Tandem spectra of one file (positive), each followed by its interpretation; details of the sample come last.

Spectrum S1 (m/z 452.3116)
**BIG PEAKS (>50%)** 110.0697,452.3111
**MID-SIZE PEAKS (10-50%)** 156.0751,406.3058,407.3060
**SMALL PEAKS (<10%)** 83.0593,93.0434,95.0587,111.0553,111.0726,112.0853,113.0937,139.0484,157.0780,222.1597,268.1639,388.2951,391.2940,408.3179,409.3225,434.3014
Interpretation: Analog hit: FA 18:2 amide of histidine | [M+H]+ | delta +34.0055 | +H2O2. So [M+H]+ of C24H41N3O5. Probably two hydroxyls across a double bond; the site is not known. The scaffold is a hypothesis. Eluted at 4.3 min.
Annotated peaks: m/z 83.0593 C4H7N2+; m/z 93.0434 C5H5N2+; m/z 95.0587 C5H7N2+; m/z 110.0697 C5H8N3+; m/z 112.0853 C5H10N3+; m/z 156.0751 C6H10N3O2+; m/z 406.3058 C23H40N3O3+ (loss of CH2O2); m/z 452.3111 C24H42N3O5+ (precursor)

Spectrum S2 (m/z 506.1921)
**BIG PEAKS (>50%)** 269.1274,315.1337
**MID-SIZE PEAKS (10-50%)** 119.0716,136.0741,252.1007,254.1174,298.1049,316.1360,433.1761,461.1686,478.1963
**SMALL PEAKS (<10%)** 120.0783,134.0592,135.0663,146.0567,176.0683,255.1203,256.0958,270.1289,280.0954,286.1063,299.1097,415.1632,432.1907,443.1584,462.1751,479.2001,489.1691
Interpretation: Ion C27H28N3O7+, likely [M+H]+ of C27H27N3O7; structure open. Likely class: Carboxylic acids and derivatives. Eluted at 2.7 min.
Structure candidates for C27H27N3O7 [M+H]+, most likely first: NC1Cc2ccc(O)c(c2)Oc2ccc(cc2)CC(C(=O)O)NC(=O)C(Cc2ccc(O)cc2)NC1=O (in silico): 0.14; NC1Cc2ccc(cc2)Oc2cc(ccc2O)CC(C(=O)O)N=C(O)C(Cc2ccc(O)cc2)N=C1O (in silico): 0.03; none of these: 0.83
Annotated peaks: m/z 120.0783 C8H10N+; m/z 136.0741 C8H10NO+; m/z 176.0683 C10H10NO2+; m/z 252.1007 C16H14NO2+; m/z 254.1174 C16H16NO2+; m/z 256.0958 C15H14NO3+; m/z 286.1063 C16H16NO4+; m/z 298.1049 C17H16NO4+; m/z 432.1907 C25H26N3O4+ (loss of C2H2O3); m/z 443.1584 C26H23N2O5+ (loss of CH5NO2); m/z 461.1686 C26H25N2O6+ (loss of CH3NO); m/z 478.1963 C26H28N3O6+ (loss of CO)

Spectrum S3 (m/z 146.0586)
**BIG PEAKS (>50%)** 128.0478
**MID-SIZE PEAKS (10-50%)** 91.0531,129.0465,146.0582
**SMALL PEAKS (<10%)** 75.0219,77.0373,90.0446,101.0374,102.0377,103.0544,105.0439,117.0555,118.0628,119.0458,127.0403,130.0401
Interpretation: Composition C9H8NO+; not identified further. Eluted at 2.5 min.
Annotated peaks: m/z 77.0373 C6H5+ (loss of C3H3NO); m/z 91.0531 C7H7+ (loss of C2HNO); m/z 101.0374 C8H5+ (loss of CH3NO); m/z 128.0478 C9H6N+ (loss of H2O); m/z 146.0582 C9H8NO+ (precursor)

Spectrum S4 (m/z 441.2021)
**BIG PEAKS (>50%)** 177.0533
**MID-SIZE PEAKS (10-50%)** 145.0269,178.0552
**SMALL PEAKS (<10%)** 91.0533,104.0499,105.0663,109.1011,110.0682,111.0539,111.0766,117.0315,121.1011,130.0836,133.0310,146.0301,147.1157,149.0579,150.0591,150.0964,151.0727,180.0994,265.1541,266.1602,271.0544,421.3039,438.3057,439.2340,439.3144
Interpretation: Formula C24H28N2O6, ion [M+H]+. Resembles Diferuloyl putrescine (COc1cc(C=CC(=O)NCCCCNC(=O)C=Cc2ccc(O)c(OC)c2)ccc1O) but not peak for peak; possibly an isomer. Eluted at 4.1 min.
Annotated peaks: m/z 117.0315 C8H5O+; m/z 145.0269 C9H5O2+; m/z 149.0579 C9H9O2+; m/z 177.0533 C10H9O3+

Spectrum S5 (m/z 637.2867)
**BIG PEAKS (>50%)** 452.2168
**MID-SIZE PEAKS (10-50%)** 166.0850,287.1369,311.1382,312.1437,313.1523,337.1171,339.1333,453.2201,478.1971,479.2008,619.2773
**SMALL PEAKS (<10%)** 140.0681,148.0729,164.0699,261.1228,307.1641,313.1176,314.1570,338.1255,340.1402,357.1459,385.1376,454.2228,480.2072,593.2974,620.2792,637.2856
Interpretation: Ion C33H41N4O9+, likely [M+H]+ of C33H40N4O9; structure open. Eluted at 3.4 min.
Structure candidates for C33H40N4O9 [M+H]+, most likely first: CC1=C(CCC(=O)O)C(=Cc2[nH]c(CC3NC(=O)C(C(O)CO)=C3C)c(C)c2CCC(=O)O)N=C1C=C1NC(=O)C(C)=C1CCO (in silico): 0.06; Cc1c(C=O)[nH]c(Cc2[nH]c3c(c2C)C(=O)C(C(=O)O)C3c2[nH]c(CC3NC(=O)C(CO)C3C)c(C)c2CCC(=O)O)c1CCO (in silico): 0.04; none of these: 0.90
Annotated peaks: m/z 140.0681 C7H10NO2+; m/z 164.0699 C9H10NO2+; m/z 166.0850 C9H12NO2+; m/z 287.1369 C16H19N2O3+; m/z 338.1255 C22H16N3O+; m/z 357.1459 C24H21O3+; m/z 637.2856 C33H41N4O9+ (precursor)

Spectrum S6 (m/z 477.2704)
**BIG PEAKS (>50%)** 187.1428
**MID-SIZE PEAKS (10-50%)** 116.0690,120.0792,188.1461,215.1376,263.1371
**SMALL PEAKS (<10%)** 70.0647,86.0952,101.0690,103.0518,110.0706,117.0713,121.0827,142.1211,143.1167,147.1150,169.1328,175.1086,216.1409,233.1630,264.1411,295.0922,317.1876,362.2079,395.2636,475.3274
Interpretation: Ion C24H37N4O6+, likely [M+H]+ of C24H36N4O6; structure open. Eluted at 3.4 min.
Structure candidates for C24H36N4O6 [M+H]+, most likely first: CCC(C)C(NC(=O)C(N)C(C)O)C(=O)NC(Cc1ccccc1)C(=O)N1CCCC1C(=O)O (in silico): 0.13; CC(C)CC(NC(=O)C(N)C(C)O)C(=O)NC(Cc1ccccc1)C(=O)N1CCCC1C(=O)O (in silico): 0.08; none of these: 0.79
Annotated peaks: m/z 86.0952 C5H12N+; m/z 101.0690 C4H9N2O+; m/z 116.0690 C5H10NO2+; m/z 120.0792 C8H10N+; m/z 142.1211 C8H16NO+; m/z 187.1428 C9H19N2O2+; m/z 215.1376 C10H19N2O3+; m/z 263.1371 C14H19N2O3+

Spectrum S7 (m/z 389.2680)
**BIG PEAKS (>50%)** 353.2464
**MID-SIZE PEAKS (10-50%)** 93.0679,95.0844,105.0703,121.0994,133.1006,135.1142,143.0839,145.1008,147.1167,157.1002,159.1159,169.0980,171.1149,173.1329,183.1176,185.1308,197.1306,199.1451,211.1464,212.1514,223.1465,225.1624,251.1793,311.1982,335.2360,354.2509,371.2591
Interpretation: Level 4: C24H37O4+. Eluted at 4.2 min.
Annotated peaks: m/z 93.0679 C7H9+; m/z 95.0844 C7H11+; m/z 105.0703 C8H9+; m/z 121.0994 C9H13+; m/z 133.1006 C10H13+; m/z 135.1142 C10H15+; m/z 143.0839 C11H11+; m/z 145.1008 C11H13+; m/z 147.1167 C11H15+; m/z 157.1002 C12H13+; m/z 159.1159 C12H15+; m/z 169.0980 C13H13+; m/z 171.1149 C13H15+; m/z 185.1308 C14H17+; m/z 197.1306 C15H17+ (loss of C9H20O4); m/z 199.1451 C15H19+ (loss of C9H18O4); m/z 211.1464 C16H19+ (loss of C8H18O4); m/z 225.1624 C17H21+ (loss of C7H16O4); m/z 311.1982 C21H27O2+ (loss of C3H10O2); m/z 335.2360 C24H31O+ (loss of 3 H2O); m/z 353.2464 C24H33O2+ (loss of 2 H2O)

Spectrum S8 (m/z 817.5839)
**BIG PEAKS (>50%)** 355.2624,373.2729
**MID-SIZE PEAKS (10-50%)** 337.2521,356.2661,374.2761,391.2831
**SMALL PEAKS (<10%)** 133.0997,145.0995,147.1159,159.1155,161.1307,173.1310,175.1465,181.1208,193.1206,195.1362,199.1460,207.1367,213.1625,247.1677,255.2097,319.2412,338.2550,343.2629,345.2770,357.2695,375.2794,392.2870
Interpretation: Composition C48H81O10+; not identified further. Eluted at 5.0 min.
Structure candidates for C24H40O5 [2M+H]+, most likely first: cholic acid, CC(CCC(=O)O)C1CCC2C3C(O)CC4CC(O)CCC4(C)C3CC(O)C12C: 0.30; none of these: 0.70
Annotated peaks: m/z 159.1155 C12H15+; m/z 355.2624 C24H35O2+; m/z 373.2729 C24H37O3+; m/z 391.2831 C24H39O4+

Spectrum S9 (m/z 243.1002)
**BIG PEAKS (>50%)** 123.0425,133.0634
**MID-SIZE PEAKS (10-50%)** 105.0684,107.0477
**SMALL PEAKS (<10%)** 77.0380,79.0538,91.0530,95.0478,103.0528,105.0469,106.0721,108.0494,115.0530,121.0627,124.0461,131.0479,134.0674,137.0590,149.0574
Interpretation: [M+H]+, C15H14O3, C1(c2ccc(O)cc2)COc2cc(O)ccc2C1, Equol [level 2]. Eluted at 4.3 min.
Annotated peaks: m/z 77.0380 C6H5+ phenyl; m/z 79.0538 C6H7+ (loss of C9H8O3); m/z 95.0478 C6H7O+ (loss of C9H8O2); m/z 105.0684 C8H9+ (loss of C7H6O3); m/z 107.0477 C7H7O+ hydroxybenzyl; m/z 121.0627 C8H9O+ (loss of C7H6O2); m/z 123.0425 C7H7O2+ (loss of C8H8O); m/z 133.0634 C9H9O+ (loss of C6H6O2)

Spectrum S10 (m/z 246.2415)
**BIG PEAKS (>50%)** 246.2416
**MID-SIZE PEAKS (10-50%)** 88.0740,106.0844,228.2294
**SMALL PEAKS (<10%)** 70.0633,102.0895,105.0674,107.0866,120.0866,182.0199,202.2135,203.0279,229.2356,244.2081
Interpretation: Composition C14H32NO2+; not identified further. Eluted at 4.5 min.
Annotated peaks: m/z 202.2135 C12H28NO+ (loss of C2H4O); m/z 228.2294 C14H30NO+ (loss of H2O); m/z 246.2416 C14H32NO2+ (precursor)

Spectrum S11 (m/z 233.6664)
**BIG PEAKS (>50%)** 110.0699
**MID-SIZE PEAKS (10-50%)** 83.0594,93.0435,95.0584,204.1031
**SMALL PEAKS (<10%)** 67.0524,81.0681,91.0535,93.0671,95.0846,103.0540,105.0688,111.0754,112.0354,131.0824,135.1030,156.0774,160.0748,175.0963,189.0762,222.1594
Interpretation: Unknown. Eluted at 4.7 min.

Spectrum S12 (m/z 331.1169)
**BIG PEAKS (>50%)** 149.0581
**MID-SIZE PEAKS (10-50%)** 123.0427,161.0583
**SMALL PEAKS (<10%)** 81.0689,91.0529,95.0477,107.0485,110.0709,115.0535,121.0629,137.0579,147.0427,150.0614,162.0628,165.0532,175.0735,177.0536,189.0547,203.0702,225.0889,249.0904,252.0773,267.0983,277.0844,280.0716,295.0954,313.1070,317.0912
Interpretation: Ion C18H19O6+, likely [M+H]+ of C18H18O6; structure open. Eluted at 3.2 min.
Structure candidates for C18H18O6 [M+H]+, most likely first: 3,4-bis[(3,4-dihydroxyphenyl)methyl]oxolan-2-one, O=C1OCC(Cc2ccc(O)c(O)c2)C1Cc1ccc(O)c(O)c1: 0.13; O=C1OCC(Cc2cc(O)cc(O)c2)C1Cc1cc(O)cc(O)c1 (in silico): 0.06; none of these: 0.81
Annotated peaks: m/z 121.0629 C8H9O+; m/z 123.0427 C7H7O2+; m/z 137.0579 C8H9O2+ (loss of C10H10O4); m/z 149.0581 C9H9O2+ (loss of C9H10O4); m/z 161.0583 C10H9O2+ (loss of C8H10O4); m/z 165.0532 C9H9O3+ (loss of C9H10O3); m/z 295.0954 C18H15O4+ (loss of 2 H2O)

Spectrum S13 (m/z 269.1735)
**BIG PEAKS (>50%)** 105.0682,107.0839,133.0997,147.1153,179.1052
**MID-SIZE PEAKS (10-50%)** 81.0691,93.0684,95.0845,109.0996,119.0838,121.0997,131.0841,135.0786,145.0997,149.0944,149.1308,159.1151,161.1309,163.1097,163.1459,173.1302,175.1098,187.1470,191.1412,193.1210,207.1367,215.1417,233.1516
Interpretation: Composition C15H25O4+; not identified further. Eluted at 2.6 min.
Annotated peaks: m/z 81.0691 C6H9+ (loss of C9H16O4); m/z 93.0684 C7H9+ (loss of C8H16O4); m/z 95.0845 C7H11+ (loss of C8H14O4); m/z 105.0682 C8H9+ (loss of C7H16O4); m/z 107.0839 C8H11+ (loss of C7H14O4); m/z 109.0996 C8H13+ (loss of C7H12O4); m/z 119.0838 C9H11+ (loss of C6H14O4); m/z 121.0997 C9H13+ (loss of C6H12O4); m/z 131.0841 C10H11+ (loss of C5H14O4); m/z 133.0997 C10H13+ (loss of C5H12O4); m/z 135.0786 C9H11O+ (loss of C6H14O3); m/z 145.0997 C11H13+ (loss of C4H12O4); m/z 147.1153 C11H15+ (loss of C4H10O4); m/z 149.0944 C10H13O+ (loss of C5H12O3); m/z 149.1308 C11H17+ (loss of C4H8O4); m/z 159.1151 C12H15+ (loss of C3H10O4); m/z 161.1309 C12H17+ (loss of C3H8O4); m/z 163.1097 C11H15O+ (loss of C4H10O3); m/z 163.1459 C12H19+ (loss of C3H6O4); m/z 173.1302 C13H17+ (loss of C2H8O4); m/z 175.1098 C12H15O+ (loss of C3H10O3); m/z 179.1052 C11H15O2+ (loss of C4H10O2); m/z 187.1470 C14H19+ (loss of CH6O4); m/z 191.1412 C13H19O+ (loss of C2H6O3); m/z 193.1210 C12H17O2+ (loss of C3H8O2); m/z 207.1367 C13H19O2+ (loss of C2H6O2); m/z 215.1417 C15H19O+ (loss of 3 H2O); m/z 233.1516 C15H21O2+ (loss of 2 H2O)

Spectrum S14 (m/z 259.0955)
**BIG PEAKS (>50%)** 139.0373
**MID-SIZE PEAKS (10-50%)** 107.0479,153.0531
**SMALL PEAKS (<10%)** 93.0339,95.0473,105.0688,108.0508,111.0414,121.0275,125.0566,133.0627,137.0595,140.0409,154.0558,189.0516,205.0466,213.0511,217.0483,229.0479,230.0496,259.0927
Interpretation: Ion C15H15O4+, likely [M+H]+ of C15H14O4; structure open. Eluted at 3.7 min.
Structure candidates for C15H14O4 [M+H]+, most likely first: Apigeniflavan, Oc1ccc(C2CCc3c(O)cc(O)cc3O2)cc1: 0.13; 5'-Hydroxyequol, Oc1ccc(C2COc3cc(O)cc(O)c3C2)cc1: 0.11; none of these: 0.76
Annotated peaks: m/z 93.0339 C6H5O+ (loss of C9H10O3); m/z 107.0479 C7H7O+ (loss of C8H8O3); m/z 139.0373 C7H7O3+ (loss of C8H8O); m/z 153.0531 C8H9O3+ (loss of C7H6O); m/z 229.0479 C13H9O4+ (loss of C2H6); m/z 259.0927 C15H15O4+ (precursor)

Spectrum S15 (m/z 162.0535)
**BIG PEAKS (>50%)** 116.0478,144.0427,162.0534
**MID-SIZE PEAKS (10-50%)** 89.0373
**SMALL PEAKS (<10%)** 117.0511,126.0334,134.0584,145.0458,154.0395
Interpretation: Ion C9H8NO2+, likely [M+H]+ of C9H7NO2; structure open. Eluted at 2.5 min.
Structure candidates for C9H7NO2 [M+H]+, most likely first: 2,4-Quinolinediol, Oc1cc(O)c2ccccc2n1: 0.21; 2,8-Quinolinediol, O=c1ccc2cccc(O)c2[nH]1: 0.06; quinoline-2,6-diol, Oc1ccc2nc(O)ccc2c1: 0.04; 7-hydroxy-1H-quinolin-2-one, O=c1ccc2ccc(O)cc2[nH]1: 0.04; none of these: 0.65
Annotated peaks: m/z 89.0373 C7H5+ (loss of C2H3NO2); m/z 116.0478 C8H6N+ (loss of CH2O2); m/z 144.0427 C9H6NO+ (loss of H2O); m/z 162.0534 C9H8NO2+ (precursor)

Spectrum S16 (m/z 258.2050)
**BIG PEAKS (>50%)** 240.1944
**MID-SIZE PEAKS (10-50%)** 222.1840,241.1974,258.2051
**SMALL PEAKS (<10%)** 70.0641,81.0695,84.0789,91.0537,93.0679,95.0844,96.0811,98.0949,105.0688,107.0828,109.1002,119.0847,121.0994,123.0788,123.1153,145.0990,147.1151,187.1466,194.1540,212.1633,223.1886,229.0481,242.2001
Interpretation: Ion C14H28NO3+, likely [M+H]+ of C14H27NO3; structure open. Eluted at 2.9 min.
Structure candidates for C14H27NO3 [M+H]+, most likely first: CC1NC(CCCCCCCC(=O)O)CCC1O: 0.21; none of these: 0.79
Annotated peaks: m/z 95.0844 C7H11+ (loss of C7H17NO3); m/z 222.1840 C14H24NO+ (loss of 2 H2O); m/z 240.1944 C14H26NO2+ (loss of H2O); m/z 258.2051 C14H28NO3+ (precursor)

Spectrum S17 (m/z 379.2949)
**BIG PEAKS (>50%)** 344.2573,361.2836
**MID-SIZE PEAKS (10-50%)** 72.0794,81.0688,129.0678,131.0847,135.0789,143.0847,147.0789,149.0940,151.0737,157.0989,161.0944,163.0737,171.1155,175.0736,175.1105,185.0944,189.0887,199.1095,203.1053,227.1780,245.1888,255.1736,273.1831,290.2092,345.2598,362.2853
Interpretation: Ion formula probably C22H39N2O3+. Eluted at 4.8 min.
Annotated peaks: m/z 72.0794 C4H10N+; m/z 81.0688 C6H9+; m/z 129.0678 C10H9+; m/z 131.0847 C10H11+; m/z 135.0789 C9H11O+; m/z 143.0847 C11H11+; m/z 147.0789 C10H11O+; m/z 149.0940 C10H13O+; m/z 151.0737 C9H11O2+; m/z 157.0989 C12H13+; m/z 161.0944 C11H13O+; m/z 163.0737 C10H11O2+; m/z 171.1155 C13H15+; m/z 175.0736 C11H11O2+; m/z 175.1105 C12H15O+; m/z 185.0944 C13H13O+ (loss of C9H26N2O2); m/z 189.0887 C12H13O2+ (loss of C10H26N2O); m/z 199.1095 C14H15O+ (loss of C8H24N2O2); m/z 203.1053 C13H15O2+ (loss of C9H24N2O); m/z 245.1888 C17H25O+ (loss of C5H14N2O2); m/z 290.2092 C18H28NO2+ (loss of C4H11NO); m/z 344.2573 C22H34NO2+ (loss of H2O + NH3); m/z 361.2836 C22H37N2O2+ (loss of H2O)

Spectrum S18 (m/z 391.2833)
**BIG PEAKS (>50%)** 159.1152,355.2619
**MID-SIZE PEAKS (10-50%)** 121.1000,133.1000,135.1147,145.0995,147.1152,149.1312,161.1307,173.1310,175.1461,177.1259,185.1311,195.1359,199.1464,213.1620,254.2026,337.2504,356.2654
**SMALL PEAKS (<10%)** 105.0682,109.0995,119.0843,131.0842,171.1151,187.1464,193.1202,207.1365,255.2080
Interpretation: Ion C24H39O4+, likely [M+H]+ of C24H38O4; structure open. Eluted at 4.8 min.
Structure candidates, most likely first: CC(CCC(=O)O)C1CCC2C3CC(=O)C4CC(O)CCC4(C)C3CCC12C as [M+H]+: 0.16; 3beta,7beta-Dihydroxychol-5-en-24-oic Acid, CC(CCC(=O)O)C1CCC2C3C(O)C=C4CC(O)CCC4(C)C3CCC12C as [M+H]+: 0.06; Muricholic acid, CC(CCC(=O)O)C1CCC2C3C(O)C(O)C4CC(O)CCC4(C)C3CCC12C as [M+H-H2O]+: 0.04; 12alpha-hydroxy-3-oxo-5beta-cholan-24-oate, CC(CCC(=O)O)C1CCC2C3CCC4CC(=O)CCC4(C)C3CC(O)C12C as [M+H]+: 0.04; none of these: 0.70
Annotated peaks: m/z 105.0682 C8H9+; m/z 109.0995 C8H13+; m/z 119.0843 C9H11+; m/z 121.1000 C9H13+; m/z 131.0842 C10H11+; m/z 133.1000 C10H13+; m/z 135.1147 C10H15+; m/z 145.0995 C11H13+; m/z 147.1152 C11H15+; m/z 149.1312 C11H17+; m/z 159.1152 C12H15+; m/z 161.1307 C12H17+; m/z 171.1151 C13H15+; m/z 173.1310 C13H17+; m/z 175.1461 C13H19+; m/z 177.1259 C12H17O+; m/z 185.1311 C14H17+; m/z 187.1464 C14H19+; m/z 193.1202 C12H17O2+ (loss of C12H22O2); m/z 195.1359 C12H19O2+ (loss of C12H20O2); m/z 199.1464 C15H19+ (loss of C9H20O4); m/z 207.1365 C13H19O2+ (loss of C11H20O2); m/z 213.1620 C16H21+ (loss of C8H18O4); m/z 255.2080 C19H27+ (loss of C5H12O4); m/z 337.2504 C24H33O+ (loss of 3 H2O); m/z 355.2619 C24H35O2+ (loss of 2 H2O)

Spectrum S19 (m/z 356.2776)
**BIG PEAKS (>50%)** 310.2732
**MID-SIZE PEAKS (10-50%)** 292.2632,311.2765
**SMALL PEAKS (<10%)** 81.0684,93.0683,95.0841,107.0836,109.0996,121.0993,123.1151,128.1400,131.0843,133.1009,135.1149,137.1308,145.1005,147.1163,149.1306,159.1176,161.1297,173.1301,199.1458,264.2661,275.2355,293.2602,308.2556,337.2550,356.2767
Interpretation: Ion C20H38NO4+, likely [M+H]+ of C20H37NO4; structure open. Eluted at 5.0 min.
Structure candidates for C20H37NO4 [M+H]+, most likely first: NC(CCCCCCCCC=CCCCCCCCC(=O)O)C(=O)O (in silico): 0.15; 18-(carboxymethylamino)octadec-9-enoic acid, O=C(O)CCCCCCCC=CCCCCCCCCNCC(=O)O: 0.11; none of these: 0.74
Annotated peaks: m/z 93.0683 C7H9+; m/z 95.0841 C7H11+; m/z 109.0996 C8H13+; m/z 121.0993 C9H13+; m/z 133.1009 C10H13+; m/z 137.1308 C10H17+; m/z 161.1297 C12H17+ (loss of C8H21NO4); m/z 275.2355 C19H31O+ (loss of CH7NO3); m/z 292.2632 C19H34NO+ (loss of CH2O2 + H2O); m/z 308.2556 C19H34NO2+ (loss of CH4O2); m/z 310.2732 C19H36NO2+ (loss of CH2O2); m/z 356.2767 C20H38NO4+ (precursor)

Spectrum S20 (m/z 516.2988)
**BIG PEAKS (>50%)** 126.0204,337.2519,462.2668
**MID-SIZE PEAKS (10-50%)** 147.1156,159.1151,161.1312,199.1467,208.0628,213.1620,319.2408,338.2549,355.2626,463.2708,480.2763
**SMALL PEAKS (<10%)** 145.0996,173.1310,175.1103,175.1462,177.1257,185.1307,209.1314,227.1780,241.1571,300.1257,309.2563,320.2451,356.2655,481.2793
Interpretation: Ion C26H46NO7S+, likely [M+H]+ of C26H45NO7S; structure open. Eluted at 4.0 min.
Structure candidates for C26H45NO7S [M+H]+, most likely first: taurohyocholic acid, CC(CCC(=O)NCCS(=O)(=O)O)C1CCC2C3C(O)C(O)C4CC(O)CCC4(C)C3CCC12C: 0.30; CC(CCC(=O)NCCS(=O)(=O)O)C1CCC2C3(O)CCC4CC(O)CCC4(C)C3CC(O)C12C: 0.05; CC(CCC(=O)NCCS(=O)(=O)O)C1CCC2C3CC(O)C4CC(O)CCC4(C)C3CC(O)C12C: 0.03; none of these: 0.62
Annotated peaks: m/z 126.0204 C2H8NO3S+; m/z 145.0996 C11H13+; m/z 147.1156 C11H15+; m/z 159.1151 C12H15+; m/z 161.1312 C12H17+; m/z 173.1310 C13H17+; m/z 175.1103 C12H15O+; m/z 175.1462 C13H19+; m/z 177.1257 C12H17O+; m/z 185.1307 C14H17+; m/z 199.1467 C15H19+; m/z 208.0628 C7H14NO4S+; m/z 209.1314 C16H17+; m/z 213.1620 C16H21+; m/z 300.1257 C14H22NO4S+; m/z 462.2668 C26H40NO4S+ (loss of 3 H2O); m/z 480.2763 C26H42NO5S+ (loss of 2 H2O)

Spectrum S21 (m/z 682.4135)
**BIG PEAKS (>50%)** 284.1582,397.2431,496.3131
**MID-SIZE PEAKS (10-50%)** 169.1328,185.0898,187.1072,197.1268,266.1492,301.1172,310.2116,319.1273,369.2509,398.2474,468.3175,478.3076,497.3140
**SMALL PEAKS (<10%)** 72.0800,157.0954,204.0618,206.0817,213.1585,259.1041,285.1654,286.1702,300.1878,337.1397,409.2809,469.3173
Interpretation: Ion C32H56N7O9+, likely [M+H]+ of C32H55N7O9; structure open. Eluted at 3.2 min.
Annotated peaks: m/z 72.0800 C4H10N+; m/z 157.0954 C7H13N2O2+; m/z 169.1328 C9H17N2O+; m/z 185.0898 C8H13N2O3+; m/z 187.1072 C8H15N2O3+; m/z 197.1268 C10H17N2O2+; m/z 213.1585 C11H21N2O2+; m/z 259.1041 C14H15N2O3+

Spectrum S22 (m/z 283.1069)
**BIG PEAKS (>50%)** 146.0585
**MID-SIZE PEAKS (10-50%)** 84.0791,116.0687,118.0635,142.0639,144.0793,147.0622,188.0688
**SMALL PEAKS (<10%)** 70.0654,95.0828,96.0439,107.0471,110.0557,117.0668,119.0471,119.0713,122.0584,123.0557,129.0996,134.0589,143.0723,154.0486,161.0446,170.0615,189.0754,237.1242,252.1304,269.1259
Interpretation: Composition C16H15N2O3+; not identified further. Eluted at 2.4 min.
Structure candidates for C16H15N2O3 [M]+, most likely first: O=C(O)C(Cc1c[nH]c2ccccc12)[n+]1cccc(O)c1 (in silico): 0.23; none of these: 0.77
Annotated peaks: m/z 70.0654 C4H8N+; m/z 96.0439 C5H6NO+ (loss of C11H9NO2); m/z 107.0471 C7H7O+ (loss of C9H8N2O2); m/z 118.0635 C8H8N+ (loss of C8H7NO3); m/z 119.0471 C8H7O+ (loss of C8H8N2O2); m/z 122.0584 C7H8NO+ (loss of C9H7NO2); m/z 134.0589 C8H8NO+ (loss of C8H7NO2); m/z 142.0639 C10H8N+ (loss of C6H7NO3); m/z 144.0793 C10H10N+ (loss of C6H5NO3); m/z 146.0585 C9H8NO+ (loss of C7H7NO2); m/z 154.0486 C7H8NO3+ (loss of C9H7N); m/z 188.0688 C11H10NO2+ (loss of C5H5NO)

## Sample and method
Organism: Mus musculus
MS platform: maXis
This injection: material: feces; extract: 50% methanol; time: day 15; method: C18 reverse phase, positive ESI, Bruker maXis Impact; sex: male; health: healthy; treatment: Salmonella infection
Title: SEED - Mouse Fecal Samples
Accession: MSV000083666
